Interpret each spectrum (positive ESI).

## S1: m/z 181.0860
strong (>30%): 121.1014 123.0806 [C8H11O+] 135.0806 [C9H11O+] 163.0756 [C10H11O2+] 163.1119 163.1484 181.0862 [C10H13O3+ (precursor)]
medium (5-30%): 79.0544 [C6H7+] 81.0701 [C6H9+] 91.0544 [C7H7+] 93.0701 [C7H9+] 95.0493 [C6H7O+] 95.0857 [C7H11+] 97.0287 [C5H5O2+] 97.0650 [C6H9O+] 99.0442 [C5H7O2+] 105.0337 [C7H5O+] 107.0857 [C8H11+] 109.1014 [C8H13+] 111.0807 [C7H11O+] 117.0700 [C9H9+] 119.0858 [C9H11+] 121.0649 [C8H9O+] 123.0442 [C7H7O2+] 123.1171 125.0596 [C7H9O2+] 125.0962 [C8H13O+] 135.1170 137.0391 137.0964 [C9H13O+] 139.0754 [C8H11O2+] 145.1015 153.0912 [C9H13O2+] 163.0183 163.0869 164.1365
ID: Composition C10H13O3+; not identified further. (p = 1.00). Eluted at 605 s.

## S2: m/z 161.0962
strong (>30%): 161.0963 [C11H13O+ (precursor)]
medium (5-30%): 87.0442 101.0599 105.0701 [C8H9+] 119.0858 [C9H11+] 129.0548 133.0650 [C9H9O+] 133.1013 [C10H13+] 143.0859 [C11H11+]
weak (<5%): 55.0546 [C4H7+] 59.0494 [C3H7O+] 69.0701 [C5H9+] 75.0442 79.0543 81.0699 [C6H9+] 83.0493 [C5H7O+] 83.0856 91.0545 [C7H7+] 97.0650 [C6H9O+] 97.1013 99.0806 101.0234 111.0439 115.0756 115.0946 116.9661 117.0699 [C9H9+] 118.0651 118.9546 125.0598 125.0965 128.0619 143.0705 143.0954 144.1101 146.0728
ID: Composition C11H13O+; not identified further. (p = 0.94). Eluted at 607 s.

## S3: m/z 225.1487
strong (>30%): 99.0442 [C5H7O2+] 107.0857 [C8H11+] 123.0806 [C8H11O+] 149.0964 [C10H13O+] 167.1069 [C10H15O2+] 183.1383 [C11H19O2+] 225.1490 [C13H21O3+ (precursor)]
medium (5-30%): 71.0493 [C4H7O+] 83.0856 [C6H11+] 95.0856 [C7H11+] 109.0650 [C7H9O+] 113.0963 [C7H13O+] 121.1014 123.1170 [C9H15+] 125.0963 [C8H13O+] 139.1120 [C9H15O+] 147.1169 [C11H15+] 165.1277 [C11H17O+] 189.1277 [C13H17O+] 207.1383 [C13H19O2+]
weak (<5%): 55.0546 57.0703 81.0700 83.0492 85.0285 105.0702 109.1014 119.0493 125.0600 137.0965 137.1330 141.1276 193.1344 207.1753 207.1861 219.2484
ID: Composition C13H21O3+; not identified further. (p = 1.00). Eluted at 608 s.

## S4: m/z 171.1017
strong (>30%): 69.0701 [C5H9+] 83.0856 [C6H11+] 93.0701 [C7H9+] 97.0649 [C6H9O+] 107.0857 [C8H11+] 111.0806 [C7H11O+] 125.0963 [C8H13O+] 125.1327 135.1170 141.9706 153.0912 [C9H13O2+] 153.1276 171.1013 [C9H15O3+ (precursor)]
medium (5-30%): 55.0546 [C4H7+] 57.0339 [C3H5O+] 57.0702 [C4H9+] 71.0493 [C4H7O+] 79.0544 [C6H7+] 81.0700 [C6H9+] 83.0493 [C5H7O+] 85.0650 [C5H9O+] 95.0492 [C6H7O+] 95.0857 [C7H11+] 97.0285 [C5H5O2+] 97.1013 [C7H13+] 99.0442 [C5H7O2+] 109.1013 [C8H13+] 111.0443 [C6H7O2+] 111.1170 115.0755 [C6H11O2+] 125.0600 [C7H9O2+] 135.0806 [C9H11O+] 139.0756 [C8H11O2+] 142.9784 147.9574 154.0866
ID: Composition C9H15O3+; not identified further. (p = 1.00). Eluted at 609 s.

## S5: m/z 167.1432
strong (>30%): 93.0701 [C7H9+] 97.0286 107.0857 [C8H11+] 109.0650 [C7H9O+] 111.0207 121.1014 139.0756 149.0236 149.0964 149.1328 [C11H17+] 167.1434 [C11H19O+ (precursor)]
medium (5-30%): 67.0545 [C5H7+] 69.0701 [C5H9+] 71.0493 [C4H7O+] 79.0544 [C6H7+] 81.0700 [C6H9+] 83.0493 [C5H7O+] 85.0649 [C5H9O+] 95.0858 [C7H11+] 97.0651 [C6H9O+] 105.0337 107.0493 109.1013 [C8H13+] 111.0443 111.0809 [C7H11O+] 121.0650 123.0234 123.0807 [C8H11O+] 123.1171 [C9H15+] 125.0600 125.0963 [C8H13O+] 131.0856 139.0184 139.1120 [C9H15O+] 149.0452 149.0602
ID: Composition C11H19O+; not identified further. (p = 1.00). Eluted at 611 s.

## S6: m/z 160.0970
strong (>30%): 69.0701 [C5H9+] 72.0809 [C4H10N+] 86.0965 [C5H12N+] 97.1014 100.0759 [C5H10NO+] 113.9638 114.0915 [C6H12NO+] 125.0963 131.9743 143.1069
medium (5-30%): 55.0547 [C4H7+] 60.0447 [C2H6NO+] 72.9373 83.0857 [C6H11+] 96.0891 100.1123 107.0857 108.9585 115.0755 [C6H11O2+] 120.0239 125.0602 [C7H9O2+] 132.1020 [C6H14NO2+] 142.0867 [C7H12NO2+] 142.0944 143.0702 [C7H11O3+] 160.0970 [C7H14NO3+ (precursor)]
weak (<5%): 63.0081 72.0445 [C3H6NO+] 81.0701 [C6H9+] 89.0597 [C4H9O2+] 90.9481 132.0894 137.0392 141.9593
ID: Ion C7H14NO3+, likely [M+H]+ of C7H13NO3; structure open. (p = 0.86). Eluted at 611 s.

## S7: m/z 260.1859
strong (>30%): 123.0806 [C8H11O+] 167.1070 [C10H15O2+] 225.1488 [C13H21O3+]
medium (5-30%): 99.0442 [C5H7O2+] 107.0858 [C8H11+] 109.0651 [C7H9O+] 123.1169 [C9H15+] 125.0964 [C8H13O+] 149.0965 [C10H13O+] 165.1277 [C11H17O+] 183.1382 [C11H19O2+] 189.1276 [C13H17O+] 207.1389 [C13H19O2+] 246.0557
weak (<5%): 71.0494 121.1014 139.1121 146.0455 147.1172 151.0757 200.0716 225.1131 228.0459 230.0609 232.0515 260.1868 [C13H26NO4+ (precursor)]
ID: Ion C13H26NO4+, likely [M+NH4]+ of C13H22O4; structure open. (p = 0.97). Eluted at 617 s.

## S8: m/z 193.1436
strong (>30%): 59.0495 [C3H7O+]
medium (5-30%): 57.0702 [C4H9+] 117.0911 [C6H13O2+] 133.0077 133.1012 175.1120 175.1487
weak (<5%): 57.0338 69.0700 81.0700 87.0442 93.0701 95.0855 [C7H11+] 105.0335 109.0648 [C7H9O+] 109.1013 119.0856 121.1013 123.0805 123.1169 131.0855 133.0649 135.0807 135.1169 137.0599 139.0181 147.0807 147.1169 151.0184 151.0758 157.1011 164.9844 165.0341 165.0917 175.0547 175.0755
ID: Ion C9H21O4+, likely [M+H]+ of C9H20O4; structure open. Class: Organooxygen compounds. (p = 0.92). Eluted at 629 s.
Chance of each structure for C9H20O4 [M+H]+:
- 2-[2-(2-hydroxypropoxy)propoxy]propan-1-ol, CC(O)COC(C)COC(C)CO: 0.17
- 3-[3-(3-hydroxypropoxy)propoxy]propan-1-ol, OCCCOCCCOCCCO: 0.07
- something else: 0.76

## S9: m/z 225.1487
strong (>30%): 57.0702 [C4H9+] 95.0857 [C7H11+] 99.0442 [C5H7O2+] 105.0700 [C8H9+] 107.0857 [C8H11+] 109.0648 [C7H9O+] 109.1014 [C8H13+] 119.0494 [C8H7O+] 121.0651 [C8H9O+] 123.0807 [C8H11O+] 123.1171 [C9H15+] 149.0963 [C10H13O+] 155.0708 [C8H11O3+] 165.0912 [C10H13O2+] 165.1277 [C11H17O+] 167.1068 [C10H15O2+] 183.1380 [C11H19O2+] 189.1639 207.1386 [C13H19O2+] 207.1749 225.1486 [C13H21O3+ (precursor)]
medium (5-30%): 81.0699 [C6H9+] 83.0856 [C6H11+] 105.0337 [C7H5O+] 121.1012 125.0963 [C8H13O+] 127.0754 [C7H11O2+] 127.1118 [C8H15O+] 147.0805 [C10H11O+] 147.1171 [C11H15+] 151.0754 [C9H11O2+] 169.0859 [C9H13O3+] 169.1229 [C10H17O2+] 189.1280 [C13H17O+] 207.1025 207.1859
ID: Composition C13H21O3+; not identified further. (p = 1.00). Eluted at 629 s.

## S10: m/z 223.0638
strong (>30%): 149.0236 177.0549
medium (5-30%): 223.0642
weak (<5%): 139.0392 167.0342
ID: No annotation. Eluted at 635 s.

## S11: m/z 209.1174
strong (>30%): 153.0548 [C8H9O3+]
medium (5-30%): 83.0856 [C6H11+] 93.0700 [C7H9+] 95.0857 [C7H11+] 107.0493 [C7H7O+] 107.0856 [C8H11+] 109.1012 [C8H13+] 111.0806 [C7H11O+] 121.1012 135.0442 [C8H7O2+] 135.0805 [C9H11O+] 135.1170 [C10H15+] 149.0963 [C10H13O+] 149.1327 151.1118 [C10H15O+] 153.0913 [C9H13O2+] 153.1276 [C10H17O+] 163.0756 [C10H11O2+] 163.1119 [C11H15O+] 163.1482 177.0040 191.1067 [C12H15O2+] 191.1434 191.1796 209.1179 [C12H17O3+ (precursor)]
weak (<5%): 57.0702 [C4H9+] 79.0543 [C6H7+] 81.0698 [C6H9+] 85.1013 [C6H13+] 121.0651 125.0964 [C8H13O+] 133.1012 [C10H13+] 139.0391 [C7H7O3+] 145.1011 [C11H13+] 173.1327 191.0702
ID: Composition C12H17O3+; not identified further. (p = 0.99). Eluted at 638 s.

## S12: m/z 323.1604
strong (>30%): 120.0809 [C8H10N+] 180.1021 [C10H14NO2+]
medium (5-30%): 84.0445 [C4H6NO+] 121.0649 [C8H9O+] 144.0658 [C6H10NO3+] 163.0757 [C10H11O2+] 246.1129 [C14H16NO3+] 306.1340 [C16H20NO5+] 323.1622 [C16H23N2O5+ (precursor)]
weak (<5%): 124.0760 131.0493 186.0917 [C12H12NO+]
ID: Composition C16H23N2O5+; not identified further. Class: Carboxylic acids and derivatives. (p = 1.00). Eluted at 642 s.

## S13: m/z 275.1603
strong (>30%): 86.0965 [C5H12N+] 146.1178 [C7H16NO2+]
medium (5-30%): 84.0445 [C4H6NO+] 130.0500 [C5H8NO3+] 132.1021 [C6H14NO2+] 174.8544 177.0549 180.1148 198.1125 [C10H16NO3+] 212.1287 [C11H18NO3+] 218.1145 229.1333 257.0600 258.1334 [C12H20NO5+] 275.1609 [C12H23N2O5+ (precursor)]
weak (<5%): 58.0680 62.0090 82.9387 109.1011 [C8H13+] 139.9620
ID: Ion C12H23N2O5+, likely [M+H]+ of C12H22N2O5; structure open. Class: Carboxylic acids and derivatives. (p = 0.97). Eluted at 646 s.
Chance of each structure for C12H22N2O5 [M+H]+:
- COC(=O)C(CC(C)C)NC(=O)CCC(N)C(=O)O (in silico): 0.23
- something else: 0.77

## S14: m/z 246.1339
strong (>30%): 132.0293 [C4H6NO4+]
medium (5-30%): 86.0238 [C3H4NO2+] 99.0805 [C6H11O+] 102.0549 [C4H8NO2+] 104.0341 [C3H6NO3+] 153.0548 [C8H9O3+] 154.1226 [C9H16NO+] 165.0915 [C10H13O2+] 186.0920 186.1485 193.0860 [C11H13O3+] 200.1285 [C10H18NO3+] 211.0971 [C11H15O4+] 211.1329 218.1180 246.1343 [C11H20NO5+ (precursor)]
weak (<5%): 97.9159 98.0075 99.0441 100.0332 115.0390 [C5H7O3+] 116.0419 118.9308 119.0856 [C9H11+] 123.0802 [C8H11O+] 156.9108 158.1708 168.0686 172.1336 [C9H18NO2+] 179.9333 195.9549 197.1170 229.1073
ID: Ion C11H20NO5+, likely [M+H]+ of C11H19NO5; structure open. Class: Carboxylic acids and derivatives. (p = 0.92). Eluted at 646 s.

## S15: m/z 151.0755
strong (>30%): 89.0598 107.0857 [C8H11+] 109.0649 [C7H9O+] 109.1013 123.0806 [C8H11O+] 151.0756 [C9H11O2+ (precursor)]
medium (5-30%): 67.0544 [C5H7+] 79.0544 [C6H7+] 81.0700 [C6H9+] 91.0544 [C7H7+] 93.0700 [C7H9+] 95.0493 [C6H7O+] 95.0857 [C7H11+] 105.0701 [C8H9+] 123.1169 133.0649 [C9H9O+] 133.1014
weak (<5%): 69.0700 97.0076 109.0050 119.0606 121.1015 123.0443 [C7H7O2+] 141.0912
ID: Composition C9H11O2+; not identified further. (p = 1.00). Eluted at 648 s.

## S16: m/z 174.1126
strong (>30%): 72.0809 [C4H10N+] 86.0965 [C5H12N+] 114.0915 [C6H12NO+] 128.1071 [C7H14NO+] 132.1021 [C6H14NO2+]
medium (5-30%): 69.0701 [C5H9+] 90.0552 [C3H8NO2+] 96.0890 97.0648 [C6H9O+] 97.1015 [C7H13+] 100.1122 [C6H14N+] 110.1047 111.1170 121.1013 139.0755 [C8H11O2+] 139.1119 142.0864 [C7H12NO2+] 150.9616 150.9693 156.1024 [C8H14NO2+] 157.0862 [C8H13O3+] 157.1223 163.9885 174.1129 [C8H16NO3+ (precursor)]
weak (<5%): 58.0655 60.0447 [C2H6NO+] 111.0807 114.1278 115.0757 [C6H11O2+] 118.9546 120.0891 145.9779 146.0606 155.9744 156.0738 156.1388
ID: Ion C8H16NO3+, likely [M+H]+ of C8H15NO3; structure open. (p = 1.00). Eluted at 649 s.
Chance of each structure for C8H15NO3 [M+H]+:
- N-acetyl-l-leucine, CC(=O)NC(CC(C)C)C(=O)O: 0.44
- N-acetyl-d-norleucine, CCCCC(NC(C)=O)C(=O)O: 0.18
- N-Acetyl-allo-isoleucine, CCC(C)C(NC(C)=O)C(=O)O: 0.08
- something else: 0.30

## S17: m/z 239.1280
strong (>30%): 119.0858 [C9H11+] 133.1014 [C10H13+] 179.1068 [C11H15O2+] 221.1178 [C13H17O3+] 239.1272 [C13H19O4+ (precursor)]
medium (5-30%): 57.0702 [C4H9+] 81.0700 [C6H9+] 91.0543 [C7H7+] 91.0574 93.0700 [C7H9+] 95.0856 [C7H11+] 105.0336 [C7H5O+] 105.0699 [C8H9+] 107.0856 [C8H11+] 109.0645 [C7H9O+] 109.1011 [C8H13+] 111.0806 [C7H11O+] 123.0805 [C8H11O+] 125.0598 [C7H9O2+] 135.0807 [C9H11O+] 136.0759 137.0601 [C8H9O2+] 137.0794 137.0961 [C9H13O+] 161.0959 [C11H13O+] 163.0752 [C10H11O2+] 175.1120 [C12H15O+] 177.0547 [C10H9O3+] 177.0915 [C11H13O2+] 179.0897 193.0855 [C11H13O3+] 193.1225 [C12H17O2+] 195.1126 203.1071 [C13H15O2+] 221.1647 221.1901
ID: Ion C13H19O4+, likely [M+H]+ of C13H18O4; structure open. (p = 0.77). Eluted at 649 s.

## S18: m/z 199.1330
strong (>30%): 69.0701 [C5H9+] 111.1169 [C8H15+]
medium (5-30%): 55.0546 [C4H7+] 57.0702 [C4H9+] 71.0493 [C4H7O+] 81.0700 [C6H9+] 83.0856 [C6H11+] 93.0701 [C7H9+] 95.0856 [C7H11+] 97.1013 [C7H13+] 107.0857 [C8H11+] 111.0806 [C7H11O+] 121.1013 123.0806 [C8H11O+] 123.1170 [C9H15+] 125.0962 [C8H13O+] 135.0806 [C9H11O+] 135.1171 [C10H15+] 139.0757 [C8H11O2+] 139.1119 [C9H15O+] 153.0912 [C9H13O2+] 153.1275 [C10H17O+] 163.0754 163.1484 181.0863 181.1225 [C11H17O2+] 181.1588 199.1329 [C11H19O3+ (precursor)]
weak (<5%): 71.0857 95.0493 97.0651 [C6H9O+] 109.1013 125.0598 149.0603 163.1122 [C11H15O+] 167.0706
ID: Composition C11H19O3+; not identified further. (p = 0.99). Eluted at 651 s.

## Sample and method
Source given for the study: environmental samples
Method: laboratory 24
Material: algae extract
Extract: PPL solid-phase extraction
Data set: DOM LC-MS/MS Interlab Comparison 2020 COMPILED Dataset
